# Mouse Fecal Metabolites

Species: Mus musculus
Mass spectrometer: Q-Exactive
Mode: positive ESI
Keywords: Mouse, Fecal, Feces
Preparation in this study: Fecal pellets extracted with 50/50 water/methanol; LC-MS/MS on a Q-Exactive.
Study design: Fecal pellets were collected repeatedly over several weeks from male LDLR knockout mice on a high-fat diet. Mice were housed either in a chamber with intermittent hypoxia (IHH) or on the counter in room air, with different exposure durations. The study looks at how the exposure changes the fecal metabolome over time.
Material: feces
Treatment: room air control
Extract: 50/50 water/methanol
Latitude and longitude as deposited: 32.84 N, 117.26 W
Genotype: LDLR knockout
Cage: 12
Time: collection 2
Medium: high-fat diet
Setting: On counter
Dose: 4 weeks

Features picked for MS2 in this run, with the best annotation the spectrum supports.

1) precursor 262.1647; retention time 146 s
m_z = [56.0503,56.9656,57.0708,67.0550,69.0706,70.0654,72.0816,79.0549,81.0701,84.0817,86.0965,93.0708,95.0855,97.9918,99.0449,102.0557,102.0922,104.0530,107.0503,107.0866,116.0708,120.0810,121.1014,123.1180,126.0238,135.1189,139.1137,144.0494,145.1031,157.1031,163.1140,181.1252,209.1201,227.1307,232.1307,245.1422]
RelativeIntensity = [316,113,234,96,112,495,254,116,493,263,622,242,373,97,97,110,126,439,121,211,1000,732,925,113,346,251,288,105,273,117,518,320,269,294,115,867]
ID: Main product ions: 121.1014 C9H13+, 107.0866 C8H11+, 95.0855 C7H11+, 93.0708 C7H9+, 81.0701 C6H9+, 57.0708 C4H9+. The ion is C12H24NO5+. Confidence 0.99.

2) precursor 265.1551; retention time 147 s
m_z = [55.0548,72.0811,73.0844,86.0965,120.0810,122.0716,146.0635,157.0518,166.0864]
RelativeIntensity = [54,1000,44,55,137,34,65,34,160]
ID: Marker ions: 120.0810 phenylalanine immonium, 72.0811 valine immonium. Level 2: Valylphenylalanine | C14H20N2O3 | [M+H]+ | c1ccc(CC(NC(=O)C(N)C(C)C)C(=O)O)cc1

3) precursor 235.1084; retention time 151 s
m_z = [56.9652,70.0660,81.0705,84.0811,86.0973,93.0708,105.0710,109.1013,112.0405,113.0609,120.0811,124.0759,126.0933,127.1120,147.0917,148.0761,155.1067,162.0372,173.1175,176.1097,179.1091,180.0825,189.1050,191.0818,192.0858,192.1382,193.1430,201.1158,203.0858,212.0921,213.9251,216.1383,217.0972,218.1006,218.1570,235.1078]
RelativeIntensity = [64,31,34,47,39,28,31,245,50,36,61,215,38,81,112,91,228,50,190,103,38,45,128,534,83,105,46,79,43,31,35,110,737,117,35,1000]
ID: C12H15N2O3+; most likely C12H14N2O3 as [M+H]+. No structure assigned. Confidence 0.92.

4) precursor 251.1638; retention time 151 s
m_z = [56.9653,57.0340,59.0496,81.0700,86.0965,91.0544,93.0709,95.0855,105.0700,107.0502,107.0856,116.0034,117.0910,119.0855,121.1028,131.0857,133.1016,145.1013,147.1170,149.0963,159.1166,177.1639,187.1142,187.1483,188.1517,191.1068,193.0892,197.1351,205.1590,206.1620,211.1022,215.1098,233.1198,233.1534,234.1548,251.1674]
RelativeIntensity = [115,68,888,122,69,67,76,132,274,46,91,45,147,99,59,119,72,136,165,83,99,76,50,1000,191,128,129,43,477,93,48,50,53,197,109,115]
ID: Fragments: 205.1590 C14H21O+, 187.1483 C14H19+, 105.0700 C8H9+, 59.0496 C3H7O+. C15H23O3+; most likely C15H22O3 as [M+H]+. No structure assigned. Confidence 0.96.

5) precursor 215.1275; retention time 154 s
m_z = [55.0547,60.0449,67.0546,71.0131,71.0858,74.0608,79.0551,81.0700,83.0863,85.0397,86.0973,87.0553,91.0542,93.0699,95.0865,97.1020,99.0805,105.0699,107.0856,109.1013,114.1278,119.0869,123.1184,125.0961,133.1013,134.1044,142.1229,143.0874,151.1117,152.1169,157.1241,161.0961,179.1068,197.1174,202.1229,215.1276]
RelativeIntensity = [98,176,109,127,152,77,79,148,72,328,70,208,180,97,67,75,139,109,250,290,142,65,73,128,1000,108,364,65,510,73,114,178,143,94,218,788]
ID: C11H19O4+; most likely C11H18O4 as [M+H]+. No structure assigned. Confidence 0.98.

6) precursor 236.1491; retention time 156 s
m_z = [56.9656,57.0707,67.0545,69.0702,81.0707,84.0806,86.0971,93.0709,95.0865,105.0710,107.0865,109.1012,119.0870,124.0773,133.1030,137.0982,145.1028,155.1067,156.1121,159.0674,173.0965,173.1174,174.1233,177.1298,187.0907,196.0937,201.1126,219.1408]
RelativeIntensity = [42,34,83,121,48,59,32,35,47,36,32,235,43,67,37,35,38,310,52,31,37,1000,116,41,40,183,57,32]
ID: C10H22NO5+; most likely C10H18O5 as [M+NH4]+. No structure assigned. Confidence 0.97.
Candidates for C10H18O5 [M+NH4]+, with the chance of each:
- 24% 2-Hydroxydecanedioic acid, O=C(O)CCCCCCCC(O)C(=O)O
- 76% none of these

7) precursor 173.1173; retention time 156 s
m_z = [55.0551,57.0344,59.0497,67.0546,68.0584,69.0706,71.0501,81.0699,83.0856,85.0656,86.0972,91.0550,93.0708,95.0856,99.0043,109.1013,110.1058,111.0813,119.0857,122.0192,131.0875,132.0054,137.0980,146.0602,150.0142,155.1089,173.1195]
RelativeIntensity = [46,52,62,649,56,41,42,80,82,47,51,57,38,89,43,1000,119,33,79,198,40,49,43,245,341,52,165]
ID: Fragment formulas: 109.1013 C8H13+, 95.0856 C7H11+, 83.0856 C6H11+, 67.0546 C5H7+. The ion is C9H17O3+. Possibly formed in the source. Confidence 1.00.

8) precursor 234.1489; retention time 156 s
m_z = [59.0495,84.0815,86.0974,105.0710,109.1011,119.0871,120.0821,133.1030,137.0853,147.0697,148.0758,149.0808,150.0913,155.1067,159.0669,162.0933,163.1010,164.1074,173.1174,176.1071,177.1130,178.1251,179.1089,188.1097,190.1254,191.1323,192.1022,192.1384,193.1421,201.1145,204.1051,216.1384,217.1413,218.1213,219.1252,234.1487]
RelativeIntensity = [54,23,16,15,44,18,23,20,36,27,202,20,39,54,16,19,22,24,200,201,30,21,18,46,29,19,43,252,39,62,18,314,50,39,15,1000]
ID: Main product ions: 216.1384 C14H18NO+, 192.1384 C12H18NO+. The ion is C14H20NO2+. Confidence 0.97.

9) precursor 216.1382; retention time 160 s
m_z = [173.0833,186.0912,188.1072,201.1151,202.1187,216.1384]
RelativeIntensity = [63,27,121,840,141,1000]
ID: C14H18NO+; most likely C14H17NO as [M+H]+. No structure assigned. Confidence 0.90.
Candidates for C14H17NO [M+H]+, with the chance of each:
- 6% 6-methoxy-4a-methyl-1,2,3,4-tetrahydrocarbazole, COc1ccc2c(c1)C1(C)CCCCC1=N2
- 5% 7-methoxy-9-methyl-1,2,3,4-tetrahydrocarbazole, COc1ccc2c3c(n(C)c2c1)CCCC3
- 5% 8-methoxy-5-methyl-2,3,4,9-tetrahydro-1H-carbazole, COc1ccc(C)c2c3c([nH]c12)CCCC3
- 4% COc1cc2c3c(c1)c(C)c(C)n3CCC2
- 4% 8-methoxy-9-methyl-1,2,3,4-tetrahydrocarbazole, COc1cccc2c3c(n(C)c12)CCCC3
- 76% none of these

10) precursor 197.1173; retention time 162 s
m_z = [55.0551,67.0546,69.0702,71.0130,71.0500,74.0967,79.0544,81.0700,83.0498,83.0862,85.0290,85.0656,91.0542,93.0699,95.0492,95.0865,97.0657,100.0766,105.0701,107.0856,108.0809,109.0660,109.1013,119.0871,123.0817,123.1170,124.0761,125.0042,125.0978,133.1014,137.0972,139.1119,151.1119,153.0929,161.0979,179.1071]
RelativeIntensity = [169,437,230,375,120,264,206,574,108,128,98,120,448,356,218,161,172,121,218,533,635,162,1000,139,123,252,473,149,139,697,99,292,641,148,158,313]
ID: The ion is C11H17O3+. Confidence 0.99.

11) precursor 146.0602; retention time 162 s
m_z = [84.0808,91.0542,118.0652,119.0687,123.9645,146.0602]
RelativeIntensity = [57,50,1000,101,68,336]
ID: The ion is C9H8NO+. Confidence 1.00.

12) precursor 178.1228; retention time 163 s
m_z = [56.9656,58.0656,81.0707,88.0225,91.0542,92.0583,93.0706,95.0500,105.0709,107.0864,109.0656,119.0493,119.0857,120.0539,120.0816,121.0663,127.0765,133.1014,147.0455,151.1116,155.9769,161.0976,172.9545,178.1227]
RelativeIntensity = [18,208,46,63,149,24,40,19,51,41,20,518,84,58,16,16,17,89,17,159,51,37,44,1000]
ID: The ion is C11H16NO+. Confidence 1.00.
Candidates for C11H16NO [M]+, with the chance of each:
- 16% (2-formylphenyl)methyl-trimethylazanium, C[N+](C)(C)Cc1ccccc1C=O
- 9% trimethyl(phenacyl)azanium, C[N+](C)(C)CC(=O)c1ccccc1
- 6% (3-formylphenyl)methyl-trimethylazanium, C[N+](C)(C)Cc1cccc(C=O)c1
- 69% none of these

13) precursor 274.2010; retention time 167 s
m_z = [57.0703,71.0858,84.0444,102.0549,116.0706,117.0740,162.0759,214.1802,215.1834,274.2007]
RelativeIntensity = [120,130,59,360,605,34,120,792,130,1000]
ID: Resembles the [M+H]+ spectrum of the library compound (CCCCCCCCNC(CC(=O)O)C(=O)O, m/z 246.1700); the precursor differs by +C2H4. 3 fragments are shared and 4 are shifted. So [M+H]+ of C14H27NO4. The scaffold is a hypothesis.

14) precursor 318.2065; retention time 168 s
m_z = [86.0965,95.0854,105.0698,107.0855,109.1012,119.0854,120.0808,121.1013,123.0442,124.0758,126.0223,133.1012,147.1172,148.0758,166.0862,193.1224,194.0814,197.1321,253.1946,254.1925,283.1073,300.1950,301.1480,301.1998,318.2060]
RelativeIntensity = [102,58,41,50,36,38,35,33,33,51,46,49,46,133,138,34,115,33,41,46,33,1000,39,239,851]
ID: The ion is C19H28NO3+. Confidence 1.00.

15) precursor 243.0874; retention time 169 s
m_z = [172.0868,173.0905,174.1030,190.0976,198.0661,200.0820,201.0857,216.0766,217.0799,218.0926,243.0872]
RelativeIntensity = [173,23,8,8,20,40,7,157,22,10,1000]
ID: Peaks explained: 216.0766 C11H10N3O2+, 200.0820 C11H10N3O+, 198.0661 C11H8N3O+, 172.0868 C10H10N3+. lumichrome, C12H10N4O2, [M+H]+, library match (level 2). SMILES Cc1cc2nc3[nH]c(=O)[nH]c(=O)c3nc2cc1C. Compound class: Organoheterocyclic compounds / Pteridines and derivatives.

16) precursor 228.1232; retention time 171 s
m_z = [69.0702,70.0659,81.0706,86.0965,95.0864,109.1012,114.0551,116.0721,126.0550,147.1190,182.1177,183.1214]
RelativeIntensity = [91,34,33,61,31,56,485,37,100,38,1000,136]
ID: C11H18NO4+; most likely C11H17NO4 as [M+H]+. No structure assigned. Likely class: Carboxylic acids and derivatives. Confidence 0.96.
Candidates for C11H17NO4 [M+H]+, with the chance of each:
- 14% 2-(2,6-dioxopiperidin-1-yl)-4-methylpentanoic acid, CC(C)CC(C(=O)O)N1C(=O)CCCC1=O
- 14% 2-(2,6-dioxopiperidin-1-yl)-3-methylpentanoic acid, CCC(C)C(C(=O)O)N1C(=O)CCCC1=O
- 8% 2-(2,6-dioxopiperidin-1-yl)hexanoic acid, CCCCC(C(=O)O)N1C(=O)CCCC1=O
- 64% none of these

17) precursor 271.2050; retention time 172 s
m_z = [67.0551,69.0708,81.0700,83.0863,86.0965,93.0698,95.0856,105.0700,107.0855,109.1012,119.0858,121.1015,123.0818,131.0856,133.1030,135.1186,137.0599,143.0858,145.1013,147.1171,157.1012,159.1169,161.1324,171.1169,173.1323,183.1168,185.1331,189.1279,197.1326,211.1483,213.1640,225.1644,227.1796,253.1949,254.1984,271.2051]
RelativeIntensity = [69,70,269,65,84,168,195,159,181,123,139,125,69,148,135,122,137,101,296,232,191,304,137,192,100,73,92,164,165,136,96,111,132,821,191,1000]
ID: Fragment formulas: 253.1949 C19H25+, 159.1169 C12H15+, 147.1171 C11H15+, 145.1013 C11H13+, 95.0856 C7H11+, 81.0700 C6H9+. The ion is best explained as C19H27O+.

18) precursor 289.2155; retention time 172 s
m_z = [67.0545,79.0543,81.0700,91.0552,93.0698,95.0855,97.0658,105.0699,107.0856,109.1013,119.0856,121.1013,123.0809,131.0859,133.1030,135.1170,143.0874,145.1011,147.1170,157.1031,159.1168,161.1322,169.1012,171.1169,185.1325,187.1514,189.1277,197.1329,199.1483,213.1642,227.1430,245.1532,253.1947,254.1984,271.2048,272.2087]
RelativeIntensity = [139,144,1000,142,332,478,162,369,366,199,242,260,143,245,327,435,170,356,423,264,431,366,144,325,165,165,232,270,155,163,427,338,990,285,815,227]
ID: The precursor loses H2O (water) to 271.2048, H4O2 (two waters) to 253.1947. Formula C19H28O2, ion [M+H]+. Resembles Dehydroepiandrosterone (CC12CCC3C(CC=C4CC(O)CCC43C)C1CCC2=O) but not peak for peak; possibly an isomer. The spectrum does not separate it from androstanedione (CC12CCC3C(CCC4CC(=O)CCC43C)C1CCC2=O).
